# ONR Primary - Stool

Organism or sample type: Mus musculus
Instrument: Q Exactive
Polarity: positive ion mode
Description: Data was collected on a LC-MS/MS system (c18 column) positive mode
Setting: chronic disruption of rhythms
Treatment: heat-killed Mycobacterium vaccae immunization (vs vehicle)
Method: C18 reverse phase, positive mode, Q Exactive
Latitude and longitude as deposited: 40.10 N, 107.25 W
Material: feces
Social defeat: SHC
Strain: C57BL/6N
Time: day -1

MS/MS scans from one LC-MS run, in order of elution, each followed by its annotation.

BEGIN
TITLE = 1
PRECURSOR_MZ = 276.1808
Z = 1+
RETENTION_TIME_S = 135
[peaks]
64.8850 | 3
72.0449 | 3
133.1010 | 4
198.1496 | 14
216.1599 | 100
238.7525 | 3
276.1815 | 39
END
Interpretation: Likely formula C13H25NO5 ([M+H]+, ion C13H26NO5+). Confidence 0.95.
Assigned peaks: m/z 198.1496 C11H20NO2+ (loss of C2H6O3); m/z 216.1599 C11H22NO3+ (loss of C2H4O2); m/z 276.1815 C13H26NO5+ (precursor)

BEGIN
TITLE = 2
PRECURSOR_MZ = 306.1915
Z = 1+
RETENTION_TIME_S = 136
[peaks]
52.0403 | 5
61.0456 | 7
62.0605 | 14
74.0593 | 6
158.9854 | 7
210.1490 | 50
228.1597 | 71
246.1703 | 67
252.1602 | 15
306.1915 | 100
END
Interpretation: Likely formula C14H27NO6 ([M+H]+, ion C14H28NO6+). Confidence 0.95.
Assigned peaks: m/z 62.0605 C2H8NO+; m/z 74.0593 C3H8NO+; m/z 210.1490 C12H20NO2+ (loss of C2H8O4); m/z 228.1597 C12H22NO3+ (loss of C2H6O3); m/z 246.1703 C12H24NO4+ (loss of C2H4O2); m/z 252.1602 C14H22NO3+ (loss of 3 H2O); m/z 306.1915 C14H28NO6+ (precursor)

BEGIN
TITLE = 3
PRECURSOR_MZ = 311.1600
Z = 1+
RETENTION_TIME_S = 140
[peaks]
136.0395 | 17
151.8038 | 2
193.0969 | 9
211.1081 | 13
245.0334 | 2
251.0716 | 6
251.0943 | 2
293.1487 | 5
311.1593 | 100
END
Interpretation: C15H23N2O5+ fits the precursor and fragments; [M+H]+ of C15H22N2O5. Structure not assigned.
Assigned peaks: m/z 136.0395 C7H6NO2+; m/z 193.0969 C10H13N2O2+; m/z 211.1081 C10H15N2O3+; m/z 293.1487 C15H21N2O4+ (loss of H2O); m/z 311.1593 C15H23N2O5+ (precursor)

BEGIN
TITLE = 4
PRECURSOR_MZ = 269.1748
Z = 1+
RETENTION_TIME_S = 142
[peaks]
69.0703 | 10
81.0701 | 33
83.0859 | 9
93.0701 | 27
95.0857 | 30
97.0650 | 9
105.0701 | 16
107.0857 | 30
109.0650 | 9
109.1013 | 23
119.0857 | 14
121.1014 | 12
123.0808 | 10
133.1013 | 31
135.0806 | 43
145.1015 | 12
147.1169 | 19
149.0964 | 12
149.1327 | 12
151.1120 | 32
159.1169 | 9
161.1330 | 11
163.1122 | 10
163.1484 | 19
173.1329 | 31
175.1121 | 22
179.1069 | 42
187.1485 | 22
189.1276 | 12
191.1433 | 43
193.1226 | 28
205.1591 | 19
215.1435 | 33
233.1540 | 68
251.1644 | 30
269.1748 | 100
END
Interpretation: Likely formula C15H24O4 ([M+H]+, ion C15H25O4+). Confidence 0.89.
Possible structures for C15H24O4 [M+H]+ (probability): 10% Deoxydihydro-artemisinin, CC1CCC2C(C)C(O)OC3OC4(C)CCC1C32O4; 3% CC1CCC2C(C)COC3OC4(C)CCC1C32OO4; 87% other
Assigned peaks: m/z 69.0703 C5H9+; m/z 81.0701 C6H9+; m/z 83.0859 C6H11+; m/z 93.0701 C7H9+; m/z 95.0857 C7H11+; m/z 97.0650 C6H9O+; m/z 105.0701 C8H9+; m/z 107.0857 C8H11+; m/z 109.0650 C7H9O+; m/z 109.1013 C8H13+; m/z 119.0857 C9H11+; m/z 121.1014 C9H13+; m/z 123.0808 C8H11O+; m/z 133.1013 C10H13+; m/z 135.0806 C9H11O+; m/z 145.1015 C11H13+; m/z 147.1169 C11H15+; m/z 149.0964 C10H13O+; m/z 149.1327 C11H17+; m/z 151.1120 C10H15O+; m/z 159.1169 C12H15+; m/z 161.1330 C12H17+; m/z 163.1122 C11H15O+; m/z 163.1484 C12H19+; m/z 173.1329 C13H17+ (loss of C2H8O4); m/z 175.1121 C12H15O+ (loss of C3H10O3); m/z 179.1069 C11H15O2+ (loss of C4H10O2); m/z 187.1485 C14H19+ (loss of CH6O4); m/z 189.1276 C13H17O+ (loss of C2H8O3); m/z 191.1433 C13H19O+ (loss of C2H6O3); m/z 193.1226 C12H17O2+ (loss of C3H8O2); m/z 205.1591 C14H21O+ (loss of CH2O2 + H2O); m/z 215.1435 C15H19O+ (loss of 3 H2O); m/z 233.1540 C15H21O2+ (loss of 2 H2O); m/z 251.1644 C15H23O3+ (loss of H2O); m/z 269.1748 C15H25O4+ (precursor)

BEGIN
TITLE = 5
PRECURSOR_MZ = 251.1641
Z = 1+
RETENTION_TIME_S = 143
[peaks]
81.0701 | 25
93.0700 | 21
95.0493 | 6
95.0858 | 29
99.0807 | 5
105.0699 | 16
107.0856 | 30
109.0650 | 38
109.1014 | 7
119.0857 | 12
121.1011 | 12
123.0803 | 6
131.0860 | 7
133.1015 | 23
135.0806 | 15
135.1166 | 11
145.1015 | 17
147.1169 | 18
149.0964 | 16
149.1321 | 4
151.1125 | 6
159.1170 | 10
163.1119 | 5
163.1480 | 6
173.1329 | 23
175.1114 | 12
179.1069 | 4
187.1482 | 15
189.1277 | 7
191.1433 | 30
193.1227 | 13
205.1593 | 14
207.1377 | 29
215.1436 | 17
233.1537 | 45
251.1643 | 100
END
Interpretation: Composition C15H23O3+; not identified further. Confidence 1.00.
Assigned peaks: m/z 81.0701 C6H9+; m/z 93.0700 C7H9+; m/z 95.0493 C6H7O+; m/z 95.0858 C7H11+; m/z 99.0807 C6H11O+; m/z 105.0699 C8H9+; m/z 107.0856 C8H11+; m/z 109.0650 C7H9O+; m/z 109.1014 C8H13+; m/z 119.0857 C9H11+; m/z 121.1011 C9H13+; m/z 123.0803 C8H11O+; m/z 131.0860 C10H11+; m/z 133.1015 C10H13+; m/z 135.0806 C9H11O+; m/z 135.1166 C10H15+; m/z 145.1015 C11H13+; m/z 147.1169 C11H15+; m/z 149.0964 C10H13O+; m/z 149.1321 C11H17+; m/z 151.1125 C10H15O+; m/z 159.1170 C12H15+ (loss of C3H8O3); m/z 163.1119 C11H15O+ (loss of C4H8O2); m/z 163.1480 C12H19+ (loss of C3H4O3); m/z 173.1329 C13H17+ (loss of C2H6O3); m/z 175.1114 C12H15O+ (loss of C3H8O2); m/z 179.1069 C11H15O2+ (loss of C4H8O); m/z 187.1482 C14H19+ (loss of CH2O2 + H2O); m/z 189.1277 C13H17O+ (loss of C2H6O2); m/z 191.1433 C13H19O+ (loss of C2H4O2); m/z 193.1227 C12H17O2+ (loss of C3H6O); m/z 205.1593 C14H21O+ (loss of CH2O2); m/z 207.1377 C13H19O2+ (loss of C2H4O); m/z 215.1436 C15H19O+ (loss of 2 H2O); m/z 233.1537 C15H21O2+ (loss of H2O); m/z 251.1643 C15H23O3+ (precursor)

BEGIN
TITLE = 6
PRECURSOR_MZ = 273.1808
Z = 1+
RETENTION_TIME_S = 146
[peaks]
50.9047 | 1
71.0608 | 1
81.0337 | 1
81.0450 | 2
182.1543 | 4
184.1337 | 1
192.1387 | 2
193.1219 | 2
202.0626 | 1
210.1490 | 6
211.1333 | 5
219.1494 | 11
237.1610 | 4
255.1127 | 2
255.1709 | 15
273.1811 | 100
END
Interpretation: Likely formula C13H24N2O4 ([M+H]+, ion C13H25N2O4+). Confidence 0.88.
Assigned peaks: m/z 71.0608 C3H7N2+; m/z 81.0337 C5H5O+; m/z 81.0450 C4H5N2+; m/z 182.1543 C11H20NO+ (loss of C2H5NO3); m/z 184.1337 C10H18NO2+ (loss of C3H7NO2); m/z 192.1387 C12H18NO+ (loss of CH7NO3); m/z 193.1219 C12H17O2+ (loss of CH8N2O2); m/z 210.1490 C12H20NO2+ (loss of CH5NO2); m/z 211.1333 C12H19O3+ (loss of CH6N2O); m/z 219.1494 C13H19N2O+ (loss of 3 H2O); m/z 237.1610 C13H21N2O2+ (loss of 2 H2O); m/z 255.1709 C13H23N2O3+ (loss of H2O); m/z 273.1811 C13H25N2O4+ (precursor)

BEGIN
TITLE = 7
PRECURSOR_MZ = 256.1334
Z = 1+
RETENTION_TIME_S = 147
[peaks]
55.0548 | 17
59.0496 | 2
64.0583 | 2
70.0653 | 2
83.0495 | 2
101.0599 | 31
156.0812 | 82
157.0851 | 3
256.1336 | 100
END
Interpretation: Likely formula C16H18NO2 ([M]+, ion C16H18NO2+). Confidence 0.94.
Possible structures for C16H18NO2 [M]+ (probability): 18% O=C(O)CCCC[n+]1ccc(-c2ccccc2)cc1 (in silico); 3% O=C(O)CCCC[n+]1cccc(-c2ccccc2)c1 (in silico); 79% other
Assigned peaks: m/z 55.0548 C4H7+; m/z 101.0599 C5H9O2+; m/z 156.0812 C11H10N+; m/z 256.1336 C16H18NO2+ (precursor)

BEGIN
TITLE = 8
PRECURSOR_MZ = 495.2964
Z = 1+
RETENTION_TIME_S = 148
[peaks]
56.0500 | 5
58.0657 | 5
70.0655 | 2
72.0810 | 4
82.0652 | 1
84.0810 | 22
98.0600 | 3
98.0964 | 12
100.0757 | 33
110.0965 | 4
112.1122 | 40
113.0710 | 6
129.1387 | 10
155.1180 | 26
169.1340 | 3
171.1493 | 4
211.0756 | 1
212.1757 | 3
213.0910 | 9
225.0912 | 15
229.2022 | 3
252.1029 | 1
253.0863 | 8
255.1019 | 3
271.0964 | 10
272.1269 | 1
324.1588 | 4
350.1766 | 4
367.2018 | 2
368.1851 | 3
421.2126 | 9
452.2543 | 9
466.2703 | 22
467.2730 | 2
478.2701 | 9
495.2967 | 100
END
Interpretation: Likely formula C28H38N4O4 ([M+H]+, ion C28H39N4O4+). Confidence 0.99.
Possible structures for C28H38N4O4 [M+H]+ (probability): 18% O=C1CC2NCCCNCCCCN(CCCN1)C(=O)CCc1ccc(O)c(c1)Oc1ccc2cc1 (in silico); 82% other
Assigned peaks: m/z 56.0500 C3H6N+; m/z 58.0657 C3H8N+; m/z 70.0655 C4H8N+; m/z 72.0810 C4H10N+; m/z 84.0810 C5H10N+; m/z 98.0600 C5H8NO+; m/z 98.0964 C6H12N+; m/z 100.0757 C5H10NO+; m/z 110.0965 C7H12N+; m/z 112.1122 C7H14N+; m/z 113.0710 C5H9N2O+; m/z 129.1387 C7H17N2+; m/z 155.1180 C8H15N2O+; m/z 169.1340 C9H17N2O+; m/z 171.1493 C9H19N2O+; m/z 212.1757 C11H22N3O+; m/z 213.0910 C14H13O2+; m/z 225.0912 C15H13O2+; m/z 229.2022 C11H25N4O+; m/z 253.0863 C16H13O3+; m/z 255.1019 C16H15O3+; m/z 271.0964 C16H15O4+; m/z 324.1588 C20H22NO3+; m/z 350.1766 C22H24NO3+; m/z 368.1851 C22H26NO4+; m/z 421.2126 C25H29N2O4+ (loss of C3H10N2); m/z 452.2543 C26H34N3O4+ (loss of C2H5N); m/z 466.2703 C27H36N3O4+ (loss of CH3N); m/z 478.2701 C28H36N3O4+ (loss of NH3); m/z 495.2967 C28H39N4O4+ (precursor)

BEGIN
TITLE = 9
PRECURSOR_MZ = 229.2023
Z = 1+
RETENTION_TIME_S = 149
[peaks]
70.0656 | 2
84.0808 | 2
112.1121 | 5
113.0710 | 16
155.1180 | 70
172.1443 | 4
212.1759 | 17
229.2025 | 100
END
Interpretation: Likely formula C11H24N4O ([M+H]+, ion C11H25N4O+). Confidence 0.92.
Possible structures for C11H24N4O [M+H]+ (probability): 15% NCCCNCCCCN1CCCNC1=O (in silico); 3% N-(3-aminopropyl)-N'-(3-isocyanatopropyl)butane-1,4-diamine, NCCCNCCCCNCCCN=C=O; 82% other
Assigned peaks: m/z 112.1121 C7H14N+; m/z 113.0710 C5H9N2O+; m/z 155.1180 C8H15N2O+ (loss of C3H10N2); m/z 172.1443 C8H18N3O+ (loss of C3H7N); m/z 212.1759 C11H22N3O+ (loss of NH3); m/z 229.2025 C11H25N4O+ (precursor)

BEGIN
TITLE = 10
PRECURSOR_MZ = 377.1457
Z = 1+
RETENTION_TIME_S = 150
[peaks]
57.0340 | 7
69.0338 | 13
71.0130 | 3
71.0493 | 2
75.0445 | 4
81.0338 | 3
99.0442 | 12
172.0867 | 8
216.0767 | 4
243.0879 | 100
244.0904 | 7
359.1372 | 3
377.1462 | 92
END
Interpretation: [M+H]+ of Riboflavin (C17H20N4O6); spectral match. Cc1cc2nc3c(O)nc(=O)nc-3n(CC(O)C(O)C(O)CO)c2cc1C.
Assigned peaks: m/z 57.0340 C3H5O+; m/z 69.0338 C4H5O+; m/z 71.0130 C3H3O2+; m/z 71.0493 C4H7O+; m/z 75.0445 C3H7O2+; m/z 81.0338 C5H5O+; m/z 99.0442 C5H7O2+; m/z 172.0867 C10H10N3+; m/z 216.0767 C11H10N3O2+; m/z 243.0879 C12H11N4O2+ (piece *n1c2nc(=O)nc(O)c-2nc2cc(C)c(C)cc21); m/z 377.1462 C17H21N4O6+ (precursor)

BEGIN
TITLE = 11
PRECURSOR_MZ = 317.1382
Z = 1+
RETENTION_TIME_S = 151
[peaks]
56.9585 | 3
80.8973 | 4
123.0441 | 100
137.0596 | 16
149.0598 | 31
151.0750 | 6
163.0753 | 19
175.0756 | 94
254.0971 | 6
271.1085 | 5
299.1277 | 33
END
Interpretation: Composition C18H21O5+; not identified further. Confidence 1.00.
Assigned peaks: m/z 123.0441 C7H7O2+; m/z 137.0596 C8H9O2+; m/z 149.0598 C9H9O2+; m/z 151.0750 C9H11O2+; m/z 163.0753 C10H11O2+; m/z 175.0756 C11H11O2+; m/z 299.1277 C18H19O4+ (loss of H2O)

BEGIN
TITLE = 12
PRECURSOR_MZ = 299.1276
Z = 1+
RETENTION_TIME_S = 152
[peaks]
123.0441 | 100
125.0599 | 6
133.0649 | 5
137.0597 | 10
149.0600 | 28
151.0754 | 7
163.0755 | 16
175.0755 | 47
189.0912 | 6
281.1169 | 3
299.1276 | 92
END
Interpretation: Composition C18H19O4+; not identified further. Confidence 1.00.
Assigned peaks: m/z 123.0441 C7H7O2+; m/z 125.0599 C7H9O2+; m/z 133.0649 C9H9O+; m/z 137.0597 C8H9O2+; m/z 149.0600 C9H9O2+; m/z 151.0754 C9H11O2+; m/z 163.0755 C10H11O2+; m/z 175.0755 C11H11O2+; m/z 189.0912 C12H13O2+; m/z 299.1276 C18H19O4+ (precursor)

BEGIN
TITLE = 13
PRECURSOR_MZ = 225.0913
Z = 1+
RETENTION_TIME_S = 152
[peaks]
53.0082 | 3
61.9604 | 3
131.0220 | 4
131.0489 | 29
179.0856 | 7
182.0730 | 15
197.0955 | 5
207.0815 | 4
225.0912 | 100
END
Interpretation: Composition C15H13O2+; not identified further. Confidence 1.00.
Assigned peaks: m/z 131.0489 C9H7O+ (loss of C6H6O); m/z 179.0856 C14H11+ (loss of CH2O2); m/z 182.0730 C13H10O+•; m/z 197.0955 C14H13O+ (loss of CO); m/z 207.0815 C15H11O+ (loss of H2O); m/z 225.0912 C15H13O2+ (precursor)

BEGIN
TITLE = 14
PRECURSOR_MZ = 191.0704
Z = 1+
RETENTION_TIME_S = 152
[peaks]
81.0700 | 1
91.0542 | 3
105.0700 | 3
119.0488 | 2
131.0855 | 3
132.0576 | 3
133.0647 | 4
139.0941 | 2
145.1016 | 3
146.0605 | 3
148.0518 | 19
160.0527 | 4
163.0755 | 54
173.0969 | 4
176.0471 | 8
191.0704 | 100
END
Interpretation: Composition C11H11O3+; not identified further. Class: Cinnamic acids and derivatives. Confidence 1.00.
Assigned peaks: m/z 91.0542 C7H7+; m/z 105.0700 C8H9+ (loss of C3H2O3); m/z 133.0647 C9H9O+ (loss of C2H2O2); m/z 148.0518 C9H8O2+•; m/z 163.0755 C10H11O2+ (loss of CO); m/z 176.0471 C10H8O3+•; m/z 191.0704 C11H11O3+ (precursor)

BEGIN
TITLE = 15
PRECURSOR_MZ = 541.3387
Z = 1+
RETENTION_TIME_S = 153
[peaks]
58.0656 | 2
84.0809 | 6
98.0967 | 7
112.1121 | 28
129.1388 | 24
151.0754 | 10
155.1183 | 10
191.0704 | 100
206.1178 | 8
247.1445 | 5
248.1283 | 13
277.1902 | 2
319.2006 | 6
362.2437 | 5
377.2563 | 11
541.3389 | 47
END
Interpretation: Likely formula C30H44N4O5 ([M+H]+, ion C30H45N4O5+). Confidence 0.90.
Assigned peaks: m/z 84.0809 C5H10N+; m/z 98.0967 C6H12N+; m/z 112.1121 C7H14N+; m/z 129.1388 C7H17N2+; m/z 151.0754 C9H11O2+; m/z 155.1183 C8H15N2O+; m/z 191.0704 C11H11O3+; m/z 206.1178 C12H16NO2+; m/z 247.1445 C14H19N2O2+; m/z 248.1283 C14H18NO3+; m/z 319.2006 C18H27N2O3+; m/z 362.2437 C20H32N3O3+; m/z 541.3389 C30H45N4O5+ (precursor)

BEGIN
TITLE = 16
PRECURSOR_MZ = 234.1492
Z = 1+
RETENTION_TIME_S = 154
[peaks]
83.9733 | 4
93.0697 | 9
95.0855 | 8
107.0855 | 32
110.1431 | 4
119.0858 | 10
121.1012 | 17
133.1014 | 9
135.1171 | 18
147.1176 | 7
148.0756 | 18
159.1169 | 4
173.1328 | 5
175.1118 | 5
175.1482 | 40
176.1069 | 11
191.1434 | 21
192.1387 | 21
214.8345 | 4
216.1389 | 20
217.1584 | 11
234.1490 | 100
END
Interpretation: Tentative composition C14H20NO2+. Confidence 0.82.
Assigned peaks: m/z 93.0697 C7H9+; m/z 95.0855 C7H11+; m/z 107.0855 C8H11+; m/z 119.0858 C9H11+; m/z 121.1012 C9H13+; m/z 133.1014 C10H13+; m/z 135.1171 C10H15+ (loss of C4H5NO2); m/z 147.1176 C11H15+ (loss of C3H5NO2); m/z 148.0756 C9H10NO+ (loss of C5H10O); m/z 159.1169 C12H15+ (loss of C2H5NO2); m/z 173.1328 C13H17+ (loss of CH3NO2); m/z 175.1118 C12H15O+ (loss of C2H5NO); m/z 175.1482 C13H19+ (loss of CHNO2); m/z 176.1069 C11H14NO+ (loss of C3H6O); m/z 191.1434 C13H19O+ (loss of HNCO); m/z 192.1387 C12H18NO+ (loss of C2H2O); m/z 216.1389 C14H18NO+ (loss of H2O); m/z 234.1490 C14H20NO2+ (precursor)

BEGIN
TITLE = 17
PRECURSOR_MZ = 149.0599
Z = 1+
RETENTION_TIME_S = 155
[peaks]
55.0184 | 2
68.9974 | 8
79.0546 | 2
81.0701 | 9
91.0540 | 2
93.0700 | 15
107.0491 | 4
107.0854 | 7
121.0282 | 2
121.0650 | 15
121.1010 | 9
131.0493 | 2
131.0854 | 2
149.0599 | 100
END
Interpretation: Composition C9H9O2+; not identified further. Confidence 1.00.
Assigned peaks: m/z 55.0184 C3H3O+ (loss of C6H6O); m/z 68.9974 C3HO2+ (loss of C6H8); m/z 79.0546 C6H7+ (loss of C3H2O2); m/z 91.0540 C7H7+ (loss of C2H2O2); m/z 93.0700 C7H9+ (loss of C2O2); m/z 107.0491 C7H7O+ (loss of C2H2O); m/z 121.0282 C7H5O2+ (loss of C2H4); m/z 121.0650 C8H9O+ (loss of CO); m/z 131.0493 C9H7O+ (loss of H2O); m/z 149.0599 C9H9O2+ (precursor)

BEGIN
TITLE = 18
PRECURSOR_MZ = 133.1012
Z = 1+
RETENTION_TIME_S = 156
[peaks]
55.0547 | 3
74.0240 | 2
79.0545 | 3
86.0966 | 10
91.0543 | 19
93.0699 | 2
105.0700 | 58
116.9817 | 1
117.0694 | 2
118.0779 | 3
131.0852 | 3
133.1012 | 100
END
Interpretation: The ion is best explained as C10H13+.
Assigned peaks: m/z 55.0547 C4H7+ (loss of C6H6); m/z 79.0545 C6H7+ (loss of C4H6); m/z 91.0543 C7H7+ (loss of C3H6); m/z 105.0700 C8H9+ (loss of C2H4); m/z 133.1012 C10H13+ (precursor)
